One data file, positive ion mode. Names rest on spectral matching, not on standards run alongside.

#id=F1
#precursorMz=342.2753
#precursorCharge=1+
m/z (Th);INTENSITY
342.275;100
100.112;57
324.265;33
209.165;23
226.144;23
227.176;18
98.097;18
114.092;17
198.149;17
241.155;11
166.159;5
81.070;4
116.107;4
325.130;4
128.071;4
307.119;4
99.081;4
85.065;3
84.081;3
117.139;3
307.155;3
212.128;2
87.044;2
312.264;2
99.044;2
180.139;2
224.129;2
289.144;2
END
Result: Ion C18H36N3O3+, likely [M+H]+ of C18H35N3O3; structure open. Likely class: Fatty Acyls. It comes off at 194 s.
Peaks:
- 342.275: C18H36N3O3+ precursor
- 324.265: C18H34N3O2+ loss of H2O
- 312.264: C17H34N3O2+ loss of CH2O
- 241.155: C12H21N2O3+
- 227.176: C12H23N2O2+
- 226.144: C12H20NO3+
- 212.128: C11H18NO3+
- 209.165: C12H21N2O+
- 198.149: C11H20NO2+
- 166.159: C11H20N+
- 128.071: C6H10NO2+
- 117.139: C6H17N2+
- 116.107: C6H14NO+
- 114.092: C6H12NO+
- 100.112: C6H14N+
- 99.081: C6H11O+
- 99.044: C5H7O2+
- 98.097: C6H12N+
- 87.044: C4H7O2+
- 85.065: C5H9O+
- 84.081: C5H10N+
- 81.070: C6H9+

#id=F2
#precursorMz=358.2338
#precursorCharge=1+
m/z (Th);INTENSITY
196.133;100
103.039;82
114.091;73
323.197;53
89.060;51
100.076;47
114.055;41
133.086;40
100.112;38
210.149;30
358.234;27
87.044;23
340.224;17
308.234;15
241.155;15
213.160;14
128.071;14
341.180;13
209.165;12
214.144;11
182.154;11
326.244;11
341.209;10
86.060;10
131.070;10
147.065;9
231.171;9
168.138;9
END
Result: Ion C17H32N3O5+, likely [M+H]+ of C17H31N3O5; structure open. It comes off at 200 s.
Peaks:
- 358.234: C17H32N3O5+ precursor
- 340.224: C17H30N3O4+ loss of H2O
- 323.197: C17H27N2O4+ loss of H2O + NH3
- 241.155: C12H21N2O3+
- 231.171: C11H23N2O3+
- 214.144: C11H20NO3+
- 213.160: C11H21N2O2+
- 210.149: C12H20NO2+
- 209.165: C12H21N2O+
- 196.133: C11H18NO2+
- 182.154: C11H20NO+
- 168.138: C10H18NO+
- 147.065: C6H11O4+
- 131.070: C6H11O3+
- 128.071: C6H10NO2+
- 114.091: C6H12NO+
- 114.055: C5H8NO2+
- 103.039: C4H7O3+
- 100.112: C6H14N+
- 100.076: C5H10NO+
- 87.044: C4H7O2+
- 86.060: C4H8NO+

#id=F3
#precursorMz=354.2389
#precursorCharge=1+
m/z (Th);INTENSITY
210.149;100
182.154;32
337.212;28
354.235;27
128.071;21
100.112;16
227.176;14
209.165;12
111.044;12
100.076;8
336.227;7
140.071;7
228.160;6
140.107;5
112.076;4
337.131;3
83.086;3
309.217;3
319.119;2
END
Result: The ion is C18H32N3O4+. It comes off at 204 s.
Peaks:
- 354.235: C18H32N3O4+ precursor
- 337.212: C18H29N2O4+ loss of NH3
- 228.160: C12H22NO3+
- 227.176: C12H23N2O2+
- 210.149: C12H20NO2+
- 209.165: C12H21N2O+
- 182.154: C11H20NO+
- 140.107: C8H14NO+
- 140.071: C7H10NO2+
- 128.071: C6H10NO2+
- 111.044: C6H7O2+
- 100.112: C6H14N+
- 100.076: C5H10NO+

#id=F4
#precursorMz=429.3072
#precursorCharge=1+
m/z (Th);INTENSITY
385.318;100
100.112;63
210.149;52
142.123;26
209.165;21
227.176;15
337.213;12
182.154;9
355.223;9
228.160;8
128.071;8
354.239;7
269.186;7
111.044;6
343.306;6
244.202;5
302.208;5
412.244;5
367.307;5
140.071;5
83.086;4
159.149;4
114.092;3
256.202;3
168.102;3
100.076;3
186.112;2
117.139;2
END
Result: Ion C21H41N4O5+, likely [M+H]+ of C21H40N4O5; structure open. It comes off at 202 s.
Peaks:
- 385.318: C20H41N4O3+ loss of CO2
- 367.307: C20H39N4O2+ loss of CH2O3
- 355.223: C18H31N2O5+ loss of C3H10N2
- 354.239: C18H32N3O4+ loss of C3H9NO
- 343.306: C18H39N4O2+ loss of C3H2O3
- 337.213: C18H29N2O4+ loss of C3H12N2O
- 302.208: C14H28N3O4+
- 269.186: C14H25N2O3+
- 244.202: C12H26N3O2+
- 228.160: C12H22NO3+
- 227.176: C12H23N2O2+
- 210.149: C12H20NO2+
- 209.165: C12H21N2O+
- 182.154: C11H20NO+
- 142.123: C8H16NO+
- 140.071: C7H10NO2+
- 128.071: C6H10NO2+
- 111.044: C6H7O2+
- 100.112: C6H14N+
- 83.086: C6H11+

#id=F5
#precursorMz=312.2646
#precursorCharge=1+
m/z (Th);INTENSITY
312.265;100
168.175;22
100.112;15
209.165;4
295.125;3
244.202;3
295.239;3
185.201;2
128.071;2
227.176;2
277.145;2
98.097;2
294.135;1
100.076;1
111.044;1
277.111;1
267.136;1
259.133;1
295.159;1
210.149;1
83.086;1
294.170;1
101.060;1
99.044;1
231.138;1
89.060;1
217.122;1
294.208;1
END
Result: The ion is C17H34N3O2+. It comes off at 195 s.
Peaks:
- 312.265: C17H34N3O2+ precursor
- 295.239: C17H31N2O2+ loss of NH3
- 244.202: C12H26N3O2+ loss of C5H8
- 227.176: C12H23N2O2+ loss of C5H11N
- 210.149: C12H20NO2+
- 209.165: C12H21N2O+
- 185.201: C11H25N2+
- 168.175: C11H22N+
- 128.071: C6H10NO2+
- 111.044: C6H7O2+
- 100.112: C6H14N+
- 100.076: C5H10NO+
- 98.097: C6H12N+
- 83.086: C6H11+

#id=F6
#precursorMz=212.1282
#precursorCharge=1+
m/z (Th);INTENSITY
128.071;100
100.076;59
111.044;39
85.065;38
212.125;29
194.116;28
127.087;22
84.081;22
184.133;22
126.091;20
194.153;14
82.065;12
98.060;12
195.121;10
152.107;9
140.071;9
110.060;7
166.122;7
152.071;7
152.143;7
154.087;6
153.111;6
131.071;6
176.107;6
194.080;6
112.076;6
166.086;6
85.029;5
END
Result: The ion is C11H18NO3+. It comes off at 159 s.
Peaks:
- 184.133: C10H18NO2+ loss of CO
- 176.107: C11H14NO+ loss of 2 H2O
- 166.122: C10H16NO+ loss of CH2O2
- 166.086: C9H12NO2+ loss of C2H6O
- 154.087: C8H12NO2+ loss of C3H6O
- 152.107: C9H14NO+ loss of C2H4O2
- 152.071: C8H10NO2+ loss of C3H8O
- 140.071: C7H10NO2+ loss of C4H8O
- 131.071: C6H11O3+ loss of C5H7N
- 128.071: C6H10NO2+ loss of C5H8O
- 126.091: C7H12NO+ loss of C4H6O2
- 112.076: C6H10NO+
- 111.044: C6H7O2+
- 110.060: C6H8NO+
- 100.076: C5H10NO+
- 98.060: C5H8NO+
- 85.065: C5H9O+
- 85.029: C4H5O2+
- 84.081: C5H10N+
- 82.065: C5H8N+

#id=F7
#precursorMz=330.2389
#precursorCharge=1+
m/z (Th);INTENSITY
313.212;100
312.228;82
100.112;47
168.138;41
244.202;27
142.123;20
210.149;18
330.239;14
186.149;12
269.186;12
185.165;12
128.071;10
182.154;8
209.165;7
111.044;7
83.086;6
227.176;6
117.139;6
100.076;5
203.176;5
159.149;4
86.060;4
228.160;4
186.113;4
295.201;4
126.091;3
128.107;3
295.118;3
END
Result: Ion C16H32N3O4+, likely [M+H]+ of C16H31N3O4; structure open. It comes off at 197 s.
Peaks:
- 330.239: C16H32N3O4+ precursor
- 313.212: C16H29N2O4+ loss of NH3
- 312.228: C16H30N3O3+ loss of H2O
- 269.186: C14H25N2O3+ loss of C2H7NO
- 244.202: C12H26N3O2+ loss of C4H6O2
- 227.176: C12H23N2O2+
- 210.149: C12H20NO2+
- 209.165: C12H21N2O+
- 203.176: C10H23N2O2+
- 186.149: C10H20NO2+
- 185.165: C10H21N2O+
- 182.154: C11H20NO+
- 168.138: C10H18NO+
- 159.149: C8H19N2O+
- 142.123: C8H16NO+
- 128.071: C6H10NO2+
- 117.139: C6H17N2+
- 111.044: C6H7O2+
- 100.112: C6H14N+
- 100.076: C5H10NO+
- 83.086: C6H11+

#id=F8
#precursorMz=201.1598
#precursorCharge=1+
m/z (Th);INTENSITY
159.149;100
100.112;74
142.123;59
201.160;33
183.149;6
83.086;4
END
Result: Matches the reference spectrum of N,n'-diacetyl-1,6-diaminohexane. Formula C10H20N2O2, ion [M+H]+, structure CC(=O)NCCCCCCNC(C)=O. Belongs to Organic acids and derivatives > Carboxylic acids and derivatives. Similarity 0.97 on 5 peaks. It comes off at 172 s.
Peaks:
- 201.160: C10H21N2O2+ precursor
- 183.149: C10H19N2O+ loss of H2O
- 159.149: C8H19N2O+ loss of C2H2O
- 142.123: C8H16NO+ from *CCCCCCNC(C)=O
- 100.112: C6H14N+
- 83.086: C6H11+

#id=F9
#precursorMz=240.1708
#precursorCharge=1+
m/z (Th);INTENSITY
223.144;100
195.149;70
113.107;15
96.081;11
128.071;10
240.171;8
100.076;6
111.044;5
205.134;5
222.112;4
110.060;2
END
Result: The ion is C12H22N3O2+. It comes off at 195 s.
Possible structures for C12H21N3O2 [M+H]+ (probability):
- N#CCCCCCNC(=O)CCCCC(N)=O (in silico), p=15%
- other, p=85%
Peaks:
- 240.171: C12H22N3O2+ precursor
- 223.144: C12H19N2O2+ loss of NH3
- 205.134: C12H17N2O+ loss of H2O + NH3
- 195.149: C11H19N2O+ loss of CH3NO
- 128.071: C6H10NO2+
- 113.107: C6H13N2+
- 111.044: C6H7O2+
- 100.076: C5H10NO+
- 96.081: C6H10N+

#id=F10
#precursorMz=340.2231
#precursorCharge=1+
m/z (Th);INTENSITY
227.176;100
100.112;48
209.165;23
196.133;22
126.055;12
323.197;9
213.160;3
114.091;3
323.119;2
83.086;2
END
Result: Best ion formula, uncertain: C17H30N3O4+. It comes off at 165 s.
Peaks:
- 323.197: C17H27N2O4+ loss of NH3
- 227.176: C12H23N2O2+
- 209.165: C12H21N2O+
- 196.133: C11H18NO2+
- 126.055: C6H8NO2+
- 100.112: C6H14N+

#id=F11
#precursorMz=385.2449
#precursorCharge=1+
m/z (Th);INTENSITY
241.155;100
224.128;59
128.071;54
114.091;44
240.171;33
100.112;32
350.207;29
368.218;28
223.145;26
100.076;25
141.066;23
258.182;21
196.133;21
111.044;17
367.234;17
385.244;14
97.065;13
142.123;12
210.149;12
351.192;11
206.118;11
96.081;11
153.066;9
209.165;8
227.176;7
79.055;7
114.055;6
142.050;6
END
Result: Ion C18H33N4O5+, likely [M+H]+ of C18H32N4O5; structure open. It comes off at 162 s.
Peaks:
- 385.244: C18H33N4O5+ precursor
- 368.218: C18H30N3O5+ loss of NH3
- 367.234: C18H31N4O4+ loss of H2O
- 350.207: C18H28N3O4+ loss of H2O + NH3
- 258.182: C12H24N3O3+
- 241.155: C12H21N2O3+
- 240.171: C12H22N3O2+
- 227.176: C12H23N2O2+
- 224.128: C12H18NO3+
- 223.145: C12H19N2O2+
- 210.149: C12H20NO2+
- 209.165: C12H21N2O+
- 206.118: C12H16NO2+
- 196.133: C11H18NO2+
- 153.066: C7H9N2O2+
- 142.123: C8H16NO+
- 142.050: C6H8NO3+
- 141.066: C6H9N2O2+
- 128.071: C6H10NO2+
- 114.091: C6H12NO+
- 114.055: C5H8NO2+
- 111.044: C6H7O2+
- 100.112: C6H14N+
- 100.076: C5H10NO+
- 97.065: C6H9O+
- 96.081: C6H10N+
- 79.055: C6H7+

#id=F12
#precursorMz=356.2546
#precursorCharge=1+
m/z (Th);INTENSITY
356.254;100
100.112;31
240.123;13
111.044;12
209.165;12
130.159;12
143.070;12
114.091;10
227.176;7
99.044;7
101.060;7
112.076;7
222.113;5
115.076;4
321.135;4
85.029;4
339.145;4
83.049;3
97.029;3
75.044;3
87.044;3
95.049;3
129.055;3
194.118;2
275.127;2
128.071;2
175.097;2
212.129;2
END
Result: Best ion formula, uncertain: C18H34N3O4+. It comes off at 162 s.
Peaks:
- 356.254: C18H34N3O4+ precursor
- 240.123: C12H18NO4+
- 227.176: C12H23N2O2+
- 212.129: C11H18NO3+
- 209.165: C12H21N2O+
- 194.118: C11H16NO2+
- 175.097: C8H15O4+
- 143.070: C7H11O3+
- 130.159: C8H20N+
- 129.055: C6H9O3+
- 128.071: C6H10NO2+
- 115.076: C6H11O2+
- 114.091: C6H12NO+
- 112.076: C6H10NO+
- 111.044: C6H7O2+
- 101.060: C5H9O2+
- 100.112: C6H14N+
- 99.044: C5H7O2+
- 97.029: C5H5O2+
- 95.049: C6H7O+
- 87.044: C4H7O2+
- 85.029: C4H5O2+
- 83.049: C5H7O+
- 75.044: C3H7O2+

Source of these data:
Source given for the study: environmental samples
MS platform: Q Exactive
Study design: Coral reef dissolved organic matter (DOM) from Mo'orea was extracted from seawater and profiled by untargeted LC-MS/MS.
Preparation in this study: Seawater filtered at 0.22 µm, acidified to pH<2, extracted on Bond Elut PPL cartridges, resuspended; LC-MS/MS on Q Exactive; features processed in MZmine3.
Setting: coral reef, Mo'orea
Method: Q Exactive LC-MS/MS, PPL extract
Material: seawater DOM (PPL extract)
Data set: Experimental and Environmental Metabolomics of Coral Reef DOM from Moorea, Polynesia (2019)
